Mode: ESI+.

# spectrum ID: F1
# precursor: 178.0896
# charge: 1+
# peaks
114.0913 , 100 "C6H12NO+ (loss of CH4OS)" / 119.0162 , 57 "C4H7O2S+ (loss of C3H9N)" / 90.0372 , 22 "C3H8NS+ (loss of C4H8O2)" / 160.0758 , 12 / 119.0492 , 11 / 136.0427 , 10 "C4H10NO2S+ (loss of C3H6)" / 75.0266 , 8 "C3H7S+" / 108.0478 , 7 "C3H10NOS+ (loss of C4H6O)" / 58.0656 , 5 "C3H8N+" / 172.9425 , 5
130.0501 , 4 / 146.9609 , 4 / 56.9652 , 4 / 155.9743 , 4 / 172.9531 , 3 / 115.0948 , 3 / 73.0286 , 3
ID: Ion formula probably C7H16NO2S+. Estimated probability 0.69. Retention 0.6 min.

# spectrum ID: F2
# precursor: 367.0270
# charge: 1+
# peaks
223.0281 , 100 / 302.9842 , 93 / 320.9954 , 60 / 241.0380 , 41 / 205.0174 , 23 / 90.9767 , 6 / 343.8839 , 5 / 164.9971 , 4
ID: Not annotated. Retention 1.7 min.

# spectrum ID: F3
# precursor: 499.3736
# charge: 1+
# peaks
116.1070 , 100 "C6H14NO+" / 102.0912 , 79 "C5H12NO+" / 499.3738 , 68 "precursor" / 123.1169 , 19 "C9H15+" / 84.0810 , 7 "C5H10N+" / 184.1697 , 6 "C11H22NO+" / 229.2446 , 5 / 95.0584 , 4
ID: The ion is C27H51N2O6+. Estimated probability 0.99. Retention 2.2 min.

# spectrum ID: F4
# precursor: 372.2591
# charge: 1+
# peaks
89.0597 , 100 "C4H9O2+" / 133.0860 , 95 "C6H13O3+" / 327.2007 , 66 "C14H31O8+ (loss of C2H7N)" / 177.1121 , 21 "C8H17O4+" / 283.1736 , 5 / 84.0808 , 5
ID: Likely formula C16H34O8 ([M+NH4]+, ion C16H38NO8+). Class: Organooxygen compounds. Estimated probability 0.95. Retention 2.3 min.
Ranked candidates for C16H34O8 [M+NH4]+: CCOCCOCCOCCOCCOCCOCCOCCO (20%) | not listed (80%)

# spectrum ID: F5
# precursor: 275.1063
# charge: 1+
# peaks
116.0706 , 100 "C5H10NO2+" / 70.0654 , 28 "C4H8N+" / 104.0528 , 19 "C4H10NS+" / 56.0499 , 5 "C3H6N+" / 232.9294 , 3 / 61.0111 , 3
ID: Likely formula C11H18N2O4S ([M+H]+, ion C11H19N2O4S+). Class: Carboxylic acids and derivatives. Estimated probability 1.00. Retention 2.4 min.
Ranked candidates for C11H18N2O4S [M+H]+: CSCCC(NC=O)C(=O)N1CCCC1C(=O)O (in silico) (23%) | not listed (77%)
